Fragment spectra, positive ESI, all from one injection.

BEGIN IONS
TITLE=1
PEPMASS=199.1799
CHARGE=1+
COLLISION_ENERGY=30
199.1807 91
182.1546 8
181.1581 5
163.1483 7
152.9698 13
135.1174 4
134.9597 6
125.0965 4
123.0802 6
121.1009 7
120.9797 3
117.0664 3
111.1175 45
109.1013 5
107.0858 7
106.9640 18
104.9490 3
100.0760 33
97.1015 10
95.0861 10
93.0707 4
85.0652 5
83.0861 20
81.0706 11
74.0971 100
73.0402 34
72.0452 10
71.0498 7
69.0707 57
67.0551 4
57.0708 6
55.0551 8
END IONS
C11H23N2O+; most likely C11H22N2O as [M+H]+. No structure assigned. Class: Organic carbonic acids and derivatives. Estimated probability 0.93. tR 857 s.
Chance of each structure for C11H22N2O [M+H]+: 3-cyclohexyl-1,1-diethylurea, CCN(CC)C(=O)NC1CCCCC1: 16%; not listed: 84%
Peak assignments: 55.0551 C4H7+; 57.0708 C4H9+; 67.0551 C5H7+; 69.0707 C5H9+; 71.0498 C4H7O+; 72.0452 C3H6NO+; 73.0402 C2H5N2O+; 74.0971 C4H12N+; 81.0706 C6H9+; 83.0861 C6H11+; 85.0652 C5H9O+; 93.0707 C7H9+; 95.0861 C7H11+; 97.1015 C7H13+; 100.0760 C5H10NO+ (loss of C6H13N); 107.0858 C8H11+ (loss of C3H12N2O); 109.1013 C8H13+ (loss of C3H10N2O); 111.1175 C8H15+ (loss of C3H8N2O); 121.1009 C9H13+ (loss of C2H10N2O); 182.1546 C11H20NO+ (loss of NH3); 199.1807 C11H23N2O+ precursor

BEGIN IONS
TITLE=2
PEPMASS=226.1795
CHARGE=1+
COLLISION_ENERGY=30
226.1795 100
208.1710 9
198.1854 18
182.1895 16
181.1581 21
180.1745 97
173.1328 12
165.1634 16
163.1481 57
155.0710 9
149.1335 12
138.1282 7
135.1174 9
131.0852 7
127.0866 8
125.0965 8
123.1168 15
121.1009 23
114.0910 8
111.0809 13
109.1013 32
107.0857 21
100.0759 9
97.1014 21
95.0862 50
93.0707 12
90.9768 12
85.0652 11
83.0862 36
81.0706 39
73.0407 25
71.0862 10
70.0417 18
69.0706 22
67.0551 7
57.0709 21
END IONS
Ion formula C13H24NO2+; adduct and structure open. Estimated probability 1.00. tR 860 s.
Peak assignments: 57.0709 C4H9+; 67.0551 C5H7+; 69.0706 C5H9+; 71.0862 C5H11+; 81.0706 C6H9+; 83.0862 C6H11+; 85.0652 C5H9O+; 93.0707 C7H9+; 95.0862 C7H11+; 97.1014 C7H13+; 100.0759 C5H10NO+; 107.0857 C8H11+; 109.1013 C8H13+; 111.0809 C7H11O+; 114.0910 C6H12NO+; 121.1009 C9H13+; 123.1168 C9H15+; 125.0965 C8H13O+; 131.0852 C10H11+ (loss of C3H13NO2); 135.1174 C10H15+ (loss of C3H9NO2); 138.1282 C9H16N+ (loss of C4H8O2); 149.1335 C11H17+ (loss of C2H7NO2); 163.1481 C12H19+ (loss of CH5NO2); 165.1634 C12H21+ (loss of CH3NO2); 173.1328 C13H17+ (loss of 2 H2O + NH3); 180.1745 C12H22N+ (loss of CH2O2); 198.1854 C12H24NO+ (loss of CO); 208.1710 C13H22NO+ (loss of H2O); 226.1795 C13H24NO2+ precursor

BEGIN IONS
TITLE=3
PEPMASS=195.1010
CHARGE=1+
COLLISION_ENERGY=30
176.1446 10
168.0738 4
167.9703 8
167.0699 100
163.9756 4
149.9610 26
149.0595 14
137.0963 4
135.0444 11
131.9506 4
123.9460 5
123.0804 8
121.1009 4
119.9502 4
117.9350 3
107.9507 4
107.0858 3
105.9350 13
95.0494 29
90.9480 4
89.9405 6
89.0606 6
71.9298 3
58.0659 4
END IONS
Ion formula C11H15O3+; adduct and structure open. Estimated probability 1.00. tR 855 s.
Chance of each structure for C11H14O3 [M+H]+: Butyl paraben, CCCCOC(=O)c1ccc(O)cc1: 26%; Ethyl 4-ethoxybenzoate, CCOC(=O)c1ccc(OCC)cc1: 15%; not listed: 59%
Peak assignments: 95.0494 C6H7O+; 121.1009 C9H13+ (loss of C2H2O3); 123.0804 C8H11O+ (loss of C3H4O2); 135.0444 C8H7O2+ (loss of C3H8O); 137.0963 C9H13O+ (loss of C2H2O2); 149.0595 C9H9O2+ (loss of C2H6O); 167.0699 C9H11O3+ (loss of C2H4)

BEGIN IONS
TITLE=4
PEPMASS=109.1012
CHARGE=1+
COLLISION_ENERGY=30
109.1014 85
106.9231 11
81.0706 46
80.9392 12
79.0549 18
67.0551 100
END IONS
Ion formula C8H13+; adduct and structure open. Estimated probability 1.00. tR 857 s.
Peak assignments: 67.0551 C5H7+ (loss of C3H6); 79.0549 C6H7+ (loss of C2H6); 81.0706 C6H9+ (loss of C2H4); 109.1014 C8H13+ precursor

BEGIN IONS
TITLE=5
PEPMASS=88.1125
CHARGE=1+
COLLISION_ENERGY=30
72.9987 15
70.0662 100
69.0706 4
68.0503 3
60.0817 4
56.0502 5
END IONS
No confident match or formula. tR 857 s.

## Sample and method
Species: Homo sapiens
MS platform: Agilent 6545 QTOF
Genotype: control (empty vector)
Extract: 80% methanol
Material: breast cancer cells
Strain: MDA-MB-231
Sample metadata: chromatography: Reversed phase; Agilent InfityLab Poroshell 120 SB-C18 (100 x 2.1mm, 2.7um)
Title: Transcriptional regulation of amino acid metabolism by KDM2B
